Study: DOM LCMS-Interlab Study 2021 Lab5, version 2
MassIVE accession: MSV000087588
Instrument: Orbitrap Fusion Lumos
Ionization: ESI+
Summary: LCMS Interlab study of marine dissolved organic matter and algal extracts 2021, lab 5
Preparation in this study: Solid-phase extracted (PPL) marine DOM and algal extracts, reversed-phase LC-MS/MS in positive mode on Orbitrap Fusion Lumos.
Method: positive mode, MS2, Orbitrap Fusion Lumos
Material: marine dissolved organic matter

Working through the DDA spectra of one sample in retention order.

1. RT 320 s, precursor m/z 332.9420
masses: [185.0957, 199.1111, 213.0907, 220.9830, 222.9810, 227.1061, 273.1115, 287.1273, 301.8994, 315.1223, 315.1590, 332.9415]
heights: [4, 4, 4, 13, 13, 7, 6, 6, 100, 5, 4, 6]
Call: No confident match or formula.

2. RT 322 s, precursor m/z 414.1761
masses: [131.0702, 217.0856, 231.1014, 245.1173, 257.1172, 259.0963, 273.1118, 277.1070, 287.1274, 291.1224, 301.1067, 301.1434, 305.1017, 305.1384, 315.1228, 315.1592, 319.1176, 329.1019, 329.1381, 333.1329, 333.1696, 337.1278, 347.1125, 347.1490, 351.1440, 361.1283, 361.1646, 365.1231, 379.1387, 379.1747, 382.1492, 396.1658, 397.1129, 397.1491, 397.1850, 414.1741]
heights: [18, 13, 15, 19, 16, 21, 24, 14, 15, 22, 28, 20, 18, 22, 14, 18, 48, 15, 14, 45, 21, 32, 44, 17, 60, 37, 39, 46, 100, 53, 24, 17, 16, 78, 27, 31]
assignment: ["C6H11O3+", "C13H13O3+", "C14H15O3+", "C15H17O3+", "C16H17O3+", null, "C16H17O4+", "C15H17O5+", "C17H19O4+", "C16H19O5+", "C17H17O5+", "C18H21O4+", "C16H17O6+", "C17H21O5+", "C18H19O5+ loss of CH9NO4", null, "C17H19O6+ loss of C2H9NO3", "C18H17O6+ loss of CH11NO3", null, "C18H21O6+ loss of CH7NO3", null, "C17H21O7+ loss of C2H7NO2", "C18H19O7+ loss of CH9NO2", null, "C18H23O7+ loss of CH5NO2", "C19H21O7+ loss of 2 H2O + NH3", null, "C18H21O8+ loss of CH7NO", "C19H23O8+ loss of H2O + NH3", null, "C18H24NO8+ loss of CH4O", "C19H26NO8+ loss of H2O", null, "C19H25O9+ loss of NH3", null, "C19H28NO9+ (precursor)"]
Call: Ion formula C19H28NO9+; adduct and structure open.

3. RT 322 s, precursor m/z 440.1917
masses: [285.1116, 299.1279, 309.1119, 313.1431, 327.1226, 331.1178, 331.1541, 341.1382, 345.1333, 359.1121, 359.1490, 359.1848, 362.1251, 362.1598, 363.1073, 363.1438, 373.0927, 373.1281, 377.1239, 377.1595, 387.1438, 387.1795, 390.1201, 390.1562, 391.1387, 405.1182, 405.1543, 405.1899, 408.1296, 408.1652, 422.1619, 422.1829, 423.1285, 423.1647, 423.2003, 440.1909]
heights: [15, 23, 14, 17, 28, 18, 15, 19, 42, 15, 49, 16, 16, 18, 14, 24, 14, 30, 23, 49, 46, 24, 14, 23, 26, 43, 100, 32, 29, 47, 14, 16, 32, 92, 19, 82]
assignment: [null, "C18H19O4+", "C19H17O4+", "C19H21O4+", "C19H19O5+", "C18H19O6+", "C19H23O5+", "C20H21O5+ loss of CH9NO4", "C19H21O6+ loss of C2H9NO3", "C19H19O7+ loss of C2H11NO2", "C20H23O6+ loss of CH7NO3", null, null, "C19H24NO6+ loss of C2H6O3", "C18H19O8+ loss of C3H11NO", "C19H23O7+ loss of C2H7NO2", null, "C20H21O7+ loss of CH9NO2", null, "C20H25O7+ loss of CH5NO2", "C21H23O7+ loss of 2 H2O + NH3", null, null, null, "C20H23O8+ loss of CH7NO", null, "C21H25O8+ loss of H2O + NH3", null, null, "C20H26NO8+ loss of CH4O", null, null, null, "C21H27O9+ loss of NH3", null, "C21H30NO9+ (precursor)"]
Call: Ion formula C21H30NO9+; adduct and structure open.
